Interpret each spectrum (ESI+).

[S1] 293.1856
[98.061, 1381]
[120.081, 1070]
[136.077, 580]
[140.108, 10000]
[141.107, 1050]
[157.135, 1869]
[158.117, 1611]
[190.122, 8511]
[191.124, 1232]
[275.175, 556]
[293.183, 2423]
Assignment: Ion C16H25N2O3+, likely [M+H]+ of C16H24N2O3; structure open. Estimated probability 0.93. Observed at 153 s.
Peak assignments: 293.183 C16H25N2O3+ (precursor); 275.175 C16H23N2O2+; 190.122 C12H16NO+; 158.117 C8H16NO2+; 140.108 C8H14NO+; 136.077 C8H10NO+; 120.081 C8H10N+; 98.061 C5H8NO+

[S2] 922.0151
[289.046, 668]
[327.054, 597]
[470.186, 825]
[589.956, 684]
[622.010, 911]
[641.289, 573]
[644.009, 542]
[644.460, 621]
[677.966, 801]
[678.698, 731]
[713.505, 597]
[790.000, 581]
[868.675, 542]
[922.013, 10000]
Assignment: No confident match or formula. Observed at 193 s.

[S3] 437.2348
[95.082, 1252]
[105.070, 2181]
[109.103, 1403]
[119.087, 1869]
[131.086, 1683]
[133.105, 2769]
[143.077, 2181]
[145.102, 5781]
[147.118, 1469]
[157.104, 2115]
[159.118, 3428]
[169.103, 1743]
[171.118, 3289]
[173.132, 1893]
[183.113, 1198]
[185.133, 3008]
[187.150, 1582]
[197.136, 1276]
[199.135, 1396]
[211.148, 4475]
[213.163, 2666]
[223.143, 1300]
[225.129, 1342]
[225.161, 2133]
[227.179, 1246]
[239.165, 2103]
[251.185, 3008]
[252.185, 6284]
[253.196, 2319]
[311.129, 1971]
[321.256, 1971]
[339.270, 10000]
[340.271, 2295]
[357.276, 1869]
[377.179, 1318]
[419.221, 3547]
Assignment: Composition C24H37O5S+; not identified further. Another ion of the same compound would help confirm this. Estimated probability 0.90. Observed at 235 s.
Peak assignments: 419.221 C24H35O4S+; 377.179 C21H29O4S+; 357.276 C24H37O2+; 339.270 C24H35O+; 311.129 C16H23O4S+; 239.165 C14H23O3+; 227.179 C17H23+; 213.163 C16H21+; 211.148 C16H19+; 197.136 C12H21S+; 187.150 C11H23S+; 185.133 C14H17+; 173.132 C13H17+; 171.118 C10H19S+; 169.103 C10H17S+; 159.118 C12H15+; 157.104 C9H17S+; 147.118 C11H15+; 145.102 C11H13+; 133.105 C7H17S+; 131.086 C10H11+; 119.087 C6H15S+; 109.103 C8H13+; 105.070 C8H9+

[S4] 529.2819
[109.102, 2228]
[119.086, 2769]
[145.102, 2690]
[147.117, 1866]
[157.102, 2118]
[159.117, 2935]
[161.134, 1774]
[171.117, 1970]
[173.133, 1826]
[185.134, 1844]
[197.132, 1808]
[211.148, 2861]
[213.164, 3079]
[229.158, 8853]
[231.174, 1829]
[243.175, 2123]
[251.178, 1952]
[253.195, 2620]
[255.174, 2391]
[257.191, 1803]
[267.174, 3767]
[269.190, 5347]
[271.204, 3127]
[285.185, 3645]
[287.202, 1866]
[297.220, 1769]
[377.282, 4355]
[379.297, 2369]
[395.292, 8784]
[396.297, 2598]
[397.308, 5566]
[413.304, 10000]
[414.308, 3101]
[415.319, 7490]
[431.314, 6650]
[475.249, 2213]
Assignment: Ion formula probably C27H45O8S+. Likely class: Steroids and steroid derivatives. Estimated probability 0.57. Observed at 251 s.
Peak assignments: 475.249 C27H39O5S+; 431.314 C27H43O4+; 413.304 C24H45O3S+; 297.220 C21H29O+; 271.204 C19H27O+; 269.190 C19H25O+; 267.174 C19H23O+; 255.174 C18H23O+; 253.195 C19H25+; 251.178 C19H23+; 231.174 C16H23O+; 229.158 C16H21O+; 213.164 C16H21+; 211.148 C16H19+; 197.132 C15H17+; 185.134 C11H21S+; 173.133 C13H17+; 171.117 C13H15+; 159.117 C12H15+; 157.102 C12H13+; 147.117 C11H15+; 145.102 C11H13+; 119.086 C9H11+; 109.102 C8H13+

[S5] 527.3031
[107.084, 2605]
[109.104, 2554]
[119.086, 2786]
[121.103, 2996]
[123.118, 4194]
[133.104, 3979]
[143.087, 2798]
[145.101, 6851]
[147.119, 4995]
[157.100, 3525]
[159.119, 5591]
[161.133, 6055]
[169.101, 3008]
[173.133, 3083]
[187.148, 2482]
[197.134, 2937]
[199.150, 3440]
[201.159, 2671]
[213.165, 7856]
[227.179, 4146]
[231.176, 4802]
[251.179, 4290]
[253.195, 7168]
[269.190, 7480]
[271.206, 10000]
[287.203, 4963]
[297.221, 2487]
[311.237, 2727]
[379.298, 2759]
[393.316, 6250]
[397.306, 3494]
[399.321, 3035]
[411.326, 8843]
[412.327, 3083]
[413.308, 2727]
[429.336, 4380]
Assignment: Composition C28H47O7S+; not identified further. Estimated probability 0.97. Observed at 258 s.
Peak assignments: 429.336 C28H45O3+; 411.326 C25H47O2S+; 397.306 C27H41O2+; 393.316 C25H45OS+; 379.298 C27H39O+; 297.221 C21H29O+; 287.203 C16H31O2S+; 269.190 C19H25O+; 253.195 C19H25+; 251.179 C19H23+; 227.179 C17H23+; 199.150 C12H23S+; 197.134 C12H21S+; 187.148 C14H19+; 173.133 C13H17+; 169.101 C13H13+; 161.133 C12H17+; 159.119 C9H19S+; 157.100 C12H13+; 147.119 C8H19S+; 145.101 C11H13+; 143.087 C11H11+; 133.104 C7H17S+; 119.086 C9H11+; 107.084 C8H11+

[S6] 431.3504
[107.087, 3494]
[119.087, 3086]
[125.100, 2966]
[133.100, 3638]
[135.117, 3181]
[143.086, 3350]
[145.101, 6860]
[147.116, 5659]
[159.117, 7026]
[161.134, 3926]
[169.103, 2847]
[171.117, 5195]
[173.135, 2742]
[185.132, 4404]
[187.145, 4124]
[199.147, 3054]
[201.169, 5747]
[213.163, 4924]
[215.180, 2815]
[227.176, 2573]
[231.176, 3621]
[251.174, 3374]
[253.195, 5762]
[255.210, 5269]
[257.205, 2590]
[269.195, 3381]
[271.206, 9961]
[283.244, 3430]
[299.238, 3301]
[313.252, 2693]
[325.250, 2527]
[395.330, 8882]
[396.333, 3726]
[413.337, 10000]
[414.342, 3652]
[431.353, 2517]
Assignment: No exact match. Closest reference: 5beta-Bufol, CC(CCCC(C)(O)CO)C1CCC2C3C(O)CC4CC(O)CCC4(C)C3CC(O)C12C ([M+H-2H2O]+ 417.3363), shifted by +14.0157 (+CH2). Ion formula C28H47O3+. Treat the relationship as a lead only. Observed at 279 s.
Peak assignments: 431.353 C28H47O3+ (precursor); 413.337 C28H45O2+; 395.330 C28H43O+; 313.252 C22H33O+; 299.238 C21H31O+; 271.206 C19H27O+; 255.210 C19H27+; 215.180 C16H23+; 213.163 C16H21+; 199.147 C15H19+; 185.132 C14H17+; 171.117 C13H15+; 159.117 C12H15+; 147.116 C11H15+; 145.101 C11H13+; 143.086 C11H11+; 135.117 C10H15+; 133.100 C10H13+; 107.087 C8H11+

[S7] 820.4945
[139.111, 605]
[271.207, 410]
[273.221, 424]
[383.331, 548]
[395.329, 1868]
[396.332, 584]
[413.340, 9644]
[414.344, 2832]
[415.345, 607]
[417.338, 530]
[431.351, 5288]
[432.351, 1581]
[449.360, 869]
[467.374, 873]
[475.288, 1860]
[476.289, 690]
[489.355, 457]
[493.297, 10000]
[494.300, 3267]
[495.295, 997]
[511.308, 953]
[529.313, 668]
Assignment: Not annotated. Observed at 285 s.

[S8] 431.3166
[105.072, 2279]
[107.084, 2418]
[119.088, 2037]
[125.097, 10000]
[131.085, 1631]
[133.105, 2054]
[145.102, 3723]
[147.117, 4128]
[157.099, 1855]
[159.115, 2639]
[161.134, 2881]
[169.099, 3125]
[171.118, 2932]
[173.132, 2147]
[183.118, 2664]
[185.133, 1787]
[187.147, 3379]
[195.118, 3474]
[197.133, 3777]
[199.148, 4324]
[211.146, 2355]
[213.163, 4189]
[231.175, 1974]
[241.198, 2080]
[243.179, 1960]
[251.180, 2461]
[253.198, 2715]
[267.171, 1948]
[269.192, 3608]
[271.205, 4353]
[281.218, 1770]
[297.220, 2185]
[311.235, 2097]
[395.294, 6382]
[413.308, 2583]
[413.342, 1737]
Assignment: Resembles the [M+H-2H2O]+ spectrum of Anhydroscymnol (CC(CCC1OCC1CO)C1CCC2C3C(O)CC4CC(O)CCC4(C)C3CC(O)C12C, m/z 415.3207); the precursor differs by +O. Ion formula C27H43O4+. The formula is firmer than the structure. Observed at 289 s.
Peak assignments: 413.308 C27H41O3+; 395.294 C27H39O2+; 297.220 C21H29O+; 271.205 C19H27O+; 231.175 C16H23O+; 213.163 C16H21+; 211.146 C16H19+; 199.148 C15H19+; 197.133 C15H17+; 187.147 C14H19+; 185.133 C14H17+; 183.118 C14H15+; 173.132 C13H17+; 169.099 C13H13+; 161.134 C12H17+; 159.115 C12H15+; 147.117 C11H15+; 145.102 C11H13+; 131.085 C10H11+; 125.097 C8H13O+; 107.084 C8H11+

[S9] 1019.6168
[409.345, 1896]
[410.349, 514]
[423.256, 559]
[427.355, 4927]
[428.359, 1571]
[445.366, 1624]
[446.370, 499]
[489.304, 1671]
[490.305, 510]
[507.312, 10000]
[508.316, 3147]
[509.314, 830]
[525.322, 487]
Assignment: Not annotated. Observed at 295 s.

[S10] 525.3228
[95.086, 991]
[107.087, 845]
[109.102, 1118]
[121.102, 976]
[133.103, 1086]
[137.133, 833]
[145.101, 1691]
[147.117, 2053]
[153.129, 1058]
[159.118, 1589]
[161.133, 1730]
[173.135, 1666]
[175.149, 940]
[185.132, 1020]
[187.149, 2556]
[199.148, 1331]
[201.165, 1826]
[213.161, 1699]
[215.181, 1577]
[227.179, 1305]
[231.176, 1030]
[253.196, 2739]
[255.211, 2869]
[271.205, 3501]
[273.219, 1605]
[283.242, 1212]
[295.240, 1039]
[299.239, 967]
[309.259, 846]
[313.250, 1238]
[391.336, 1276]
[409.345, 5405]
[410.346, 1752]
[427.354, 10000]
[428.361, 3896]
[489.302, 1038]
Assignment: Level 3: related to the [M+H-2H2O]+ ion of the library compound, CC(CCCC(C)(O)COS(=O)(=O)O)C1CCC2C3C(O)CC4CC(O)CCC4(C)C3CC(O)C12C, with +C2H4 (+28.0313 Da). Ion formula C29H49O6S+. Treat the relationship as a lead only. Observed at 295 s.
Peak assignments: 489.302 C29H45O4S+; 427.354 C29H47O2+; 391.336 C26H47S+; 295.240 C22H31+; 273.219 C19H29O+; 255.211 C19H27+; 227.179 C17H23+; 199.148 C15H19+; 187.149 C14H19+; 185.132 C14H17+; 175.149 C13H19+; 173.135 C10H21S+; 161.133 C12H17+; 159.118 C12H15+; 147.117 C11H15+; 145.101 C11H13+; 137.133 C10H17+; 121.102 C9H13+; 109.102 C8H13+

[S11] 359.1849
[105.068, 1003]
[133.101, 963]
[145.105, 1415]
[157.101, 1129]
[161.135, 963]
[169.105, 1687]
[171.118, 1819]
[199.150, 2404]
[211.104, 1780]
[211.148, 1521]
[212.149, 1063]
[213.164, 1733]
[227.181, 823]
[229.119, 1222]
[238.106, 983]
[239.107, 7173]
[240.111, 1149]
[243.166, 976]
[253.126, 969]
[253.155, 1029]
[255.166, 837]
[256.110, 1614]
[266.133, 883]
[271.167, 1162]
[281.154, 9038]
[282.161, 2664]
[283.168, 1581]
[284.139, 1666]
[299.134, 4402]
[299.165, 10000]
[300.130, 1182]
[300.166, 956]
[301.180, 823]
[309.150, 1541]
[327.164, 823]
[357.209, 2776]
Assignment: Composition C21H27O5+; not identified further. Estimated probability 0.96. Observed at 323 s.
Peak assignments: 309.150 C20H21O3+; 301.180 C19H25O3+; 299.165 C19H23O3+; 283.168 C19H23O2+; 281.154 C19H21O2+; 271.167 C18H23O2+; 239.107 C16H15O2+; 227.181 C17H23+; 213.164 C16H21+; 211.148 C16H19+; 171.118 C13H15+; 157.101 C12H13+; 133.101 C10H13+

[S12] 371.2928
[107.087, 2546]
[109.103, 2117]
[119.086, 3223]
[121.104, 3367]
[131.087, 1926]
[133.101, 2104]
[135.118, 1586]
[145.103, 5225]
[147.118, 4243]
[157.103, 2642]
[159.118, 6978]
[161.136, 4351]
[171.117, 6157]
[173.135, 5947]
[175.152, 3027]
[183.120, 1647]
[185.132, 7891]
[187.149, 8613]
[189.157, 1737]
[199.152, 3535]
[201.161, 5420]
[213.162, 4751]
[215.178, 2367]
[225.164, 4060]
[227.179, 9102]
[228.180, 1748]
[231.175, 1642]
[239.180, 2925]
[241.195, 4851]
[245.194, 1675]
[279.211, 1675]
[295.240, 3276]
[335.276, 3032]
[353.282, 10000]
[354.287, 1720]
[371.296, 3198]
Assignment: Composition C25H39O2+; not identified further. Likely class: Steroids and steroid derivatives. Estimated probability 1.00. Observed at 324 s.
Structure candidates, most likely first: 11% 26,27-dinor-3,6,12-trihydroxy-5-cholestan-24-one, CC(=O)CCC(C)C1CCC2C3C(O)CC4CC(O)CCC4(C)C3CC(O)C12C as [M+H-2H2O]+; 7% CC(C=O)CC(C)C1CCC2C3C(O)CC4CC(O)CCC4(C)C3CC(O)C12C as [M+H-2H2O]+; 6% CC(=O)CCC(C)C1CCC2=C3CCC4CC(O)CCC4(C)C3CC(O)C21C as [M+H-H2O]+; 76% something else
Peak assignments: 371.296 C25H39O2+ (precursor); 353.282 C25H37O+; 335.276 C25H35+; 295.240 C22H31+; 241.195 C18H25+; 239.180 C18H23+; 231.175 C16H23O+; 227.179 C17H23+; 225.164 C17H21+; 215.178 C16H23+; 213.162 C16H21+; 187.149 C14H19+; 185.132 C14H17+; 171.117 C13H15+; 147.118 C11H15+; 135.118 C10H15+; 133.101 C10H13+; 119.086 C9H11+; 107.087 C8H11+

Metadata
Source given for the study: animalia
Acquired on: maXis
Preparation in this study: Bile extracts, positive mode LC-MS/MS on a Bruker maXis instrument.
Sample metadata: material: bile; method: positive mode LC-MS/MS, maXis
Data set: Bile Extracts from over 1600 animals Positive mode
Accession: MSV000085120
